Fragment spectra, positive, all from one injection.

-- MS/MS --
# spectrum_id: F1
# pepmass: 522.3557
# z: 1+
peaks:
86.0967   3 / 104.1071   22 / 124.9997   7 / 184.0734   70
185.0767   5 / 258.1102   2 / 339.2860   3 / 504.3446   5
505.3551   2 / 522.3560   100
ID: Fragments are those of a lysophosphatidylcholine. Mass fits LPC 18:1, C26H52NO7P, as [M+H]+. Double-bond position and branching are not determined. Observed at 4.7 min.
Peaks:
- 86.0967 C5H12N+
- 104.1071 C5H14NO+
- 124.9997 C2H6O4P+
- 184.0734 C5H15NO4P+
- 504.3446 C26H51NO6P+ loss of H2O
- 522.3560 precursor

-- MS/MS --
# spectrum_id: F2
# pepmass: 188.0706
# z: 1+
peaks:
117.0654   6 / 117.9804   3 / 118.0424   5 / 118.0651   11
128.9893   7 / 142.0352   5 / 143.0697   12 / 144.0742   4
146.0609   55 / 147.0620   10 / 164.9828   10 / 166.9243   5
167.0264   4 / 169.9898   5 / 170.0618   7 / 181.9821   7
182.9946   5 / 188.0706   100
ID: Ion formula C11H10NO2+; adduct and structure open. Confidence 0.99. Observed at 1.8 min.
Peaks:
- 118.0651 C8H8N+ loss of C3H2O2
- 146.0609 C9H8NO+ loss of C2H2O
- 188.0706 precursor

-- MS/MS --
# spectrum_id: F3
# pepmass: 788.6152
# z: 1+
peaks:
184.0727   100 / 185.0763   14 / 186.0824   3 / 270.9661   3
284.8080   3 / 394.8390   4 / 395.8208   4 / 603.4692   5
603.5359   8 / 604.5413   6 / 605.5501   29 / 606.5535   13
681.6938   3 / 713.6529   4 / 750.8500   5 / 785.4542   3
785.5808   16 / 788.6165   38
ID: Lipid: PC 36:1 (C44H86NO8P, [M+H]+). Sum composition; the individual chains are not resolved. Observed at 9.4 min.
Peaks:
- 184.0727 C5H15NO4P+
- 603.5359 C39H71O4+
- 604.5413 C35H75NO4P+
- 605.5501 C39H73O4+
- 788.6165 precursor

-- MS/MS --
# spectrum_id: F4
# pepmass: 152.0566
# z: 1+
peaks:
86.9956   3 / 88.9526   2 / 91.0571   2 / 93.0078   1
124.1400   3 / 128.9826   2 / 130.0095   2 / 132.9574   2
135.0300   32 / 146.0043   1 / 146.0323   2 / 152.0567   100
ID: Ion formula C5H6N5O+; adduct and structure open. Confidence 0.99. Observed at 1.1 min.
Peaks:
- 135.0300 C5H3N4O+ loss of NH3
- 152.0567 precursor

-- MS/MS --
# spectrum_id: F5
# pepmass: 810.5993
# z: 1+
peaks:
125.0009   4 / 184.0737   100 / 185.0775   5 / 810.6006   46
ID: Level 3: PC 38:4 | C46H84NO8P | [M+H]+. Observed at 10.8 min.
Peaks:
- 125.0009 C2H6O4P+
- 184.0737 C5H15NO4P+

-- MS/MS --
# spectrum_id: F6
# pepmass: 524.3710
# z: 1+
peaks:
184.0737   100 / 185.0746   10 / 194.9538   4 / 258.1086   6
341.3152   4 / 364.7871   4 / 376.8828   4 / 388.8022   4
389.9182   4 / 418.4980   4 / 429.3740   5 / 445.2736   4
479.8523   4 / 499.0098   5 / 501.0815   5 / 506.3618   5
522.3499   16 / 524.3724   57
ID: Ion formula C26H55NO7P+; adduct and structure open. Class: Glycerophospholipids. Confidence 0.99. Observed at 5.2 min.
Peaks:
- 184.0737 C5H15NO4P+
- 258.1086 C8H21NO6P+
- 506.3618 C26H53NO6P+ loss of H2O
- 524.3724 precursor

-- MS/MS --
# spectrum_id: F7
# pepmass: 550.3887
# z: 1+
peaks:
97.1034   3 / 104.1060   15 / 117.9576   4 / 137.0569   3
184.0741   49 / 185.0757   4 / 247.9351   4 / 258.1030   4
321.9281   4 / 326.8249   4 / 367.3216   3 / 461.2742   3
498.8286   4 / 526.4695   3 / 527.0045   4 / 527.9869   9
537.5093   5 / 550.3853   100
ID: lysophosphatidylcholine; LPC 20:1; C28H56NO7P; [M+H]+. Observed at 5.6 min.
Peaks:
- 104.1060 C5H14NO+
- 184.0741 C5H15NO4P+
- 367.3216 C23H43O3+
- 550.3853 precursor

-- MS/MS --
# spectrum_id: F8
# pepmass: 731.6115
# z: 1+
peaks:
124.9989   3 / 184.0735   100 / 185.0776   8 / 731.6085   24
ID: Ion formula C41H84N2O6P+; adduct and structure open. Class: Sphingolipids. Confidence 1.00. Observed at 9.8 min.
Peaks:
- 184.0735 C5H15NO4P+
- 731.6085 precursor

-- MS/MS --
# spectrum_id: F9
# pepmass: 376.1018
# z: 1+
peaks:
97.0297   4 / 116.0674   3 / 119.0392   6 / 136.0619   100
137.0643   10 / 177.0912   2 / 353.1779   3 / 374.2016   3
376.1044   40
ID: Likely formula C12H18N5O7P ([M+H]+, ion C12H19N5O7P+). Class: Purine nucleotides. Confidence 0.94. Observed at 1.6 min.
Possible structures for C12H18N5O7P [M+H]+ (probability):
- CCOP(=O)(O)OCC1OC(n2cnc3c(N)ncnc32)C(O)C1O, p=0.26
- none of these, p=0.74
Peaks:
- 136.0619 C5H6N5+
- 376.1044 precursor

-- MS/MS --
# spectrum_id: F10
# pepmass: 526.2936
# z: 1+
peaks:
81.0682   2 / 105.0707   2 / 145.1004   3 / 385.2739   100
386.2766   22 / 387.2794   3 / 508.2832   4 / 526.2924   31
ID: Level 3: LPE 22:6 | C27H44NO7P | [M+H]+. The chain is known only by its carbons and double bonds. Observed at 4.0 min.
Peaks:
- 385.2739 C25H37O3+
- 526.2924 precursor

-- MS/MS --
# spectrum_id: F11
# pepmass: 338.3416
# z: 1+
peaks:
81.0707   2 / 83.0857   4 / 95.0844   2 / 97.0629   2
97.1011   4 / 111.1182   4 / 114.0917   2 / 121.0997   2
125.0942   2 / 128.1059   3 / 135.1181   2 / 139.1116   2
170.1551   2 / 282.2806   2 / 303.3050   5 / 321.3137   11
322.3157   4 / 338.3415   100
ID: Likely formula C22H43NO ([M+H]+, ion C22H44NO+). Class: Fatty Acyls. Confidence 0.96. Observed at 9.4 min.
Peaks:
- 81.0707 C6H9+
- 83.0857 C6H11+
- 97.1011 C7H13+
- 114.0917 C6H12NO+
- 139.1116 C9H15O+
- 170.1551 C10H20NO+
- 282.2806 C18H36NO+ loss of C4H8
- 303.3050 C22H39+ loss of H2O + NH3
- 321.3137 C22H41O+ loss of NH3
- 338.3415 precursor

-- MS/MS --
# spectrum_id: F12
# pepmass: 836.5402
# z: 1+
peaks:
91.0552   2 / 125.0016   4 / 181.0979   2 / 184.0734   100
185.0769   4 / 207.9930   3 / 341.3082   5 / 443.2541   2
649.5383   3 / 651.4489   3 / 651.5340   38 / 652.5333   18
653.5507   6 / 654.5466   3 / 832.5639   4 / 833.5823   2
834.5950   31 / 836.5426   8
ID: [M+H]+ of PS 40:6, C46H78NO10P (rule-based lipid annotation). Observed at 10.5 min.
Peaks:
- 653.5507 C43H73O4+
- 836.5426 precursor

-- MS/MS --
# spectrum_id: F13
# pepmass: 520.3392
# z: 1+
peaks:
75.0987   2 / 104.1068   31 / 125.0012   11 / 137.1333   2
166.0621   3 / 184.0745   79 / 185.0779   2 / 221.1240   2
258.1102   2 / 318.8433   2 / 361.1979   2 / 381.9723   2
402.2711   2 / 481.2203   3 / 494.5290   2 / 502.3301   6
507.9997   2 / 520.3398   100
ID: lysophosphatidylcholine; LPC 18:2; C26H50NO7P; [M+H]+. Double-bond position and branching are not determined. Observed at 4.1 min.
Peaks:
- 104.1068 C5H14NO+
- 184.0745 C5H15NO4P+
- 502.3301 C26H49NO6P+ loss of H2O
- 520.3398 precursor

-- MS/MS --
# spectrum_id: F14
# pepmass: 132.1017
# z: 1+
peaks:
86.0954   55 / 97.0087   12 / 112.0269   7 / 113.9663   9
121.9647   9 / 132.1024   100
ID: Likely formula C6H13NO2 ([M+H]+, ion C6H14NO2+). Class: Carboxylic acids and derivatives. Confidence 0.91. Observed at 5.8 min.
Possible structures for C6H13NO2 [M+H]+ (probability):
- Leucine, CC(C)CC(N)C(=O)O, p=0.36
- none of these, p=0.64
Peaks:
- 86.0954 C5H12N+ loss of CH2O2
- 132.1024 precursor

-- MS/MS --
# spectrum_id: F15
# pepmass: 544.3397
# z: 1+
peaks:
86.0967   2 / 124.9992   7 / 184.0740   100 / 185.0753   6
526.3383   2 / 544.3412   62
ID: Likely formula C28H50NO7P ([M+H]+, ion C28H51NO7P+). Class: Glycerophospholipids. Confidence 0.96. Observed at 4.0 min.
Peaks:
- 124.9992 C2H6O4P+
- 184.0740 C5H15NO4P+
- 544.3412 precursor

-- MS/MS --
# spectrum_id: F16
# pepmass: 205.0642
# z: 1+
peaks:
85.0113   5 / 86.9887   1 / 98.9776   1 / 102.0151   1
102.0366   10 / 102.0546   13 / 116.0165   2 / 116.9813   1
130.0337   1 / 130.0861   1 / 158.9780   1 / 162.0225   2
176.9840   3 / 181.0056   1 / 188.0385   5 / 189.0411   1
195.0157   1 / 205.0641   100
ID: Likely formula C7H12N2O3S ([M+H]+, ion C7H13N2O3S+). Class: Carboxylic acids and derivatives. Confidence 0.83. Observed at 0.6 min.
Possible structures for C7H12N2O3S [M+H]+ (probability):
- 2-[(2-methyl-1,3-thiazolidine-4-carbonyl)amino]acetic acid, CC1NC(C(=O)NCC(=O)O)CS1, p=0.30
- none of these, p=0.70
Peaks:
- 85.0113 C4H5S+
- 102.0366 C4H8NS+
- 102.0546 C4H8NO2+
- 116.0165 C4H6NOS+ loss of C3H7NO2
- 130.0861 C6H12NO2+ loss of CHNOS
- 162.0225 C5H8NO3S+ loss of C2H5N
- 188.0385 C7H10NO3S+ loss of NH3
- 205.0641 precursor

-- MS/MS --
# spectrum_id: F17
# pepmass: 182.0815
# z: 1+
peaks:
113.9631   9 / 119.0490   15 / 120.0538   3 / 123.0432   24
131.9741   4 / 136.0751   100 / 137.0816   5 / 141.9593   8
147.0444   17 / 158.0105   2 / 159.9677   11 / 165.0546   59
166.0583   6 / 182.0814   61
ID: Level 2: Tyrosine | C9H11NO3 | [M+H]+ | NC(Cc1ccc(O)cc1)C(=O)O. (Organic acids and derivatives > Carboxylic acids and derivatives). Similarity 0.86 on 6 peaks. Observed at 0.5 min.
Peaks:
- 119.0490 C8H7O+ loss of CH5NO2
- 123.0432 C7H7O2+ loss of C2H5NO
- 136.0751 C8H10NO+ loss of CH2O2
- 147.0444 C9H7O2+ loss of H2O + NH3
- 165.0546 C9H9O3+ loss of NH3
- 182.0814 precursor

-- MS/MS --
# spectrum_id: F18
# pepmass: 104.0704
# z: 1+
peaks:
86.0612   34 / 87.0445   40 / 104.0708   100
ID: Ion formula C4H10NO2+; adduct and structure open. Confidence 0.91. Observed at 0.3 min.
Possible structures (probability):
- gamma-Butyrolactone, O=C1CCCO1 as [M+NH4]+, p=0.14
- gamma-Aminobutyric acid, NCCCC(=O)O as [M+H]+, p=0.10
- HBA, CC(O)CC(N)=O as [M+H]+, p=0.08
- none of these, p=0.68
Peaks:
- 86.0612 C4H8NO+ loss of H2O
- 87.0445 C4H7O2+ loss of NH3
- 104.0708 precursor

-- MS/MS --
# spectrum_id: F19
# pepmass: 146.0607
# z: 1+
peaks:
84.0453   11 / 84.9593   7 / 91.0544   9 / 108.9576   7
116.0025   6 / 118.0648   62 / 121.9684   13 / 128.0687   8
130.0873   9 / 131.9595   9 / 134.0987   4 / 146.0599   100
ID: Ion formula C9H8NO+; adduct and structure open. Possibly formed in the source. Confidence 0.92. Observed at 1.8 min.
Peaks:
- 91.0544 C7H7+ loss of C2HNO
- 118.0648 C8H8N+ loss of CO
- 146.0599 precursor

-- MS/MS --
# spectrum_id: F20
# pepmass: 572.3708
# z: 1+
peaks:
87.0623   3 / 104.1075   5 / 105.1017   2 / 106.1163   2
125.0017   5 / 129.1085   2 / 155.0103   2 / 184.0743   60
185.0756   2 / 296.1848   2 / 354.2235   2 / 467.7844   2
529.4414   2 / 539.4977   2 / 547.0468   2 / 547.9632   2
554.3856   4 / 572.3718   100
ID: Level 3: LPC 22:4 | C30H54NO7P | [M+H]+. Observed at 4.8 min.
Peaks:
- 104.1075 C5H14NO+
- 184.0743 C5H15NO4P+
- 572.3718 precursor

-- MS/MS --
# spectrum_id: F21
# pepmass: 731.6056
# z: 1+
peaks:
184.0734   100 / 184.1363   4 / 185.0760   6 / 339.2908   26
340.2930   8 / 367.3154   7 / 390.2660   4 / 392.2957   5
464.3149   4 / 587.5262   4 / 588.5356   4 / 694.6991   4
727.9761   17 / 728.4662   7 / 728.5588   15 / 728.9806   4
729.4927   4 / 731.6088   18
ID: Fragments are those of a sphingomyelin. Mass fits SM 36:1;O2, C41H83N2O6P, as [M+H]+. Only the total of carbons and double bonds is known. Observed at 10.4 min.
Peaks:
- 184.0734 C5H15NO4P+
- 392.2957 C27H38NO+
- 731.6088 precursor

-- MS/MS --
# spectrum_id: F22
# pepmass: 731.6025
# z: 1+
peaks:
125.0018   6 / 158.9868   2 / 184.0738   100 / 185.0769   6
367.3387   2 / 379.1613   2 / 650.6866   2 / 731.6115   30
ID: [M+H]+ of SM 36:1;O2, C41H83N2O6P (rule-based lipid annotation). Sum composition; the individual chains are not resolved. Observed at 9.2 min.
Peaks:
- 184.0738 C5H15NO4P+
- 731.6115 precursor

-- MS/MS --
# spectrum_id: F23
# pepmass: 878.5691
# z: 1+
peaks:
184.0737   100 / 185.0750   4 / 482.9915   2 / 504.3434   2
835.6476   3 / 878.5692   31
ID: [M+H]+ of PC 44:12, C52H80NO8P (rule-based lipid annotation). Observed at 10.1 min.
Peaks:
- 184.0737 C5H15NO4P+

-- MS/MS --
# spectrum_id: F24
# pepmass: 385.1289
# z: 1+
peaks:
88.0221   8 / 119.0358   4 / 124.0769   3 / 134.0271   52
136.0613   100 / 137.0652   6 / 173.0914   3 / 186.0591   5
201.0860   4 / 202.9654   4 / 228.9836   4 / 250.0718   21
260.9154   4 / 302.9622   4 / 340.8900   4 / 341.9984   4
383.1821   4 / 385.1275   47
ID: Formula C14H20N6O5S, ion [M+H]+. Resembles S-adenosylhomocysteine (Nc1ncnc2c1ncn2C1OC(CSCCC(N)C(=O)O)C(O)C1O) but not peak for peak; possibly an isomer. Class: Nucleosides, nucleotides, and analogues / 5-deoxyribonucleosides. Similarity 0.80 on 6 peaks. Observed at 0.9 min.
Peaks:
- 88.0221 C3H6NS+
- 134.0271 C4H8NO2S+
- 385.1275 precursor

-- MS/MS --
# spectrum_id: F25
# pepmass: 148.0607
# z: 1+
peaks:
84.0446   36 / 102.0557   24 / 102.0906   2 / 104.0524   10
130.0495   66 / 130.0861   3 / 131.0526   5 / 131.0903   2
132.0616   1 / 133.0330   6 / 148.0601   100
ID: Best structure, with high confidence: glutamic acid, NC(CCC(=O)O)C(=O)O (C5H9NO4, [M+H]+). Class: Carboxylic acids and derivatives. Confidence 0.94. Observed at 0.4 min.
Possible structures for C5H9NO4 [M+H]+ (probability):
- glutamic acid, NC(CCC(=O)O)C(=O)O, p=0.94
- none of these, p=0.06
Peaks:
- 84.0446 C4H6NO+ loss of CH2O2 + H2O
- 102.0557 C4H8NO2+ loss of CH2O2
- 130.0495 C5H8NO3+ loss of H2O
- 148.0601 precursor

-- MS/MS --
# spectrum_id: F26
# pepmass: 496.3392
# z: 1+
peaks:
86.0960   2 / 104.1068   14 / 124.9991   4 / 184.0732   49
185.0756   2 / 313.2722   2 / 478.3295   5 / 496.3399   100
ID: Fragments are those of a lysophosphatidylcholine. Mass fits LPC 16:0, C24H50NO7P, as [M+H]+. The spectrum gives chain length, not branching or attachment site. Observed at 4.4 min.
Peaks:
- 104.1068 C5H14NO+
- 124.9991 C2H6O4P+
- 184.0732 C5H15NO4P+
- 478.3295 C24H49NO6P+ loss of H2O
- 496.3399 precursor

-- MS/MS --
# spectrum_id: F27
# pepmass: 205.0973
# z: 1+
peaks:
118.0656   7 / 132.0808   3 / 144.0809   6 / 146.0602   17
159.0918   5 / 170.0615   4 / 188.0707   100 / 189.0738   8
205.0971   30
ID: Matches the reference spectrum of Tryptophan. Formula C11H12N2O2, ion [M+H]+, structure NC(Cc1c[nH]c2ccccc12)C(=O)O. Could also be O=C(O)CNCc1c[nH]c2ccccc12. Compound class: Indoles and derivatives. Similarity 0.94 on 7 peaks. Observed at 1.8 min.
Peaks:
- 118.0656 C8H8N+ loss of C3H5NO2
- 132.0808 C9H10N+ loss of C2H3NO2
- 144.0809 C10H10N+ loss of CH3NO2
- 146.0602 C9H8NO+ loss of C2H5NO
- 159.0918 C10H11N2+ loss of CH2O2
- 188.0707 C11H10NO2+ loss of NH3
- 205.0971 precursor

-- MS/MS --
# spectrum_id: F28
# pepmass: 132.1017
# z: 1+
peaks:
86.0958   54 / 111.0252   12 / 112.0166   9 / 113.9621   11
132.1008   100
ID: Likely formula C6H13NO2 ([M+H]+, ion C6H14NO2+). Class: Carboxylic acids and derivatives. Confidence 0.96. Observed at 6.4 min.
Possible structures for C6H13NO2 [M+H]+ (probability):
- Isoleucine, CCC(C)C(N)C(=O)O, p=0.30
- Leucine, CC(C)CC(N)C(=O)O, p=0.04
- none of these, p=0.66
Peaks:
- 86.0958 C5H12N+ loss of CH2O2
- 132.1008 precursor

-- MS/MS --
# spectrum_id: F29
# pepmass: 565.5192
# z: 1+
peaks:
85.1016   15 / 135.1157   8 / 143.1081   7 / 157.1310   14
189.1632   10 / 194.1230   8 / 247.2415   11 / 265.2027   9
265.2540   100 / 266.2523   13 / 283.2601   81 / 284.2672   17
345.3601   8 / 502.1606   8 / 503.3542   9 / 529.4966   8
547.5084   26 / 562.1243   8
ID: Ion formula C36H69O4+; adduct and structure open. Confidence 0.98. Observed at 8.0 min.
Peaks:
- 85.1016 C6H13+
- 189.1632 C14H21+
- 247.2415 C18H31+
- 265.2540 C18H33O+
- 529.4966 C36H65O2+ loss of 2 H2O
- 547.5084 C36H67O3+ loss of H2O

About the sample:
Sample origin: Mus musculus
Acquired on: Bruker impact HD (Q-TOF)
Sample: time: embryonic day 15.5
Study: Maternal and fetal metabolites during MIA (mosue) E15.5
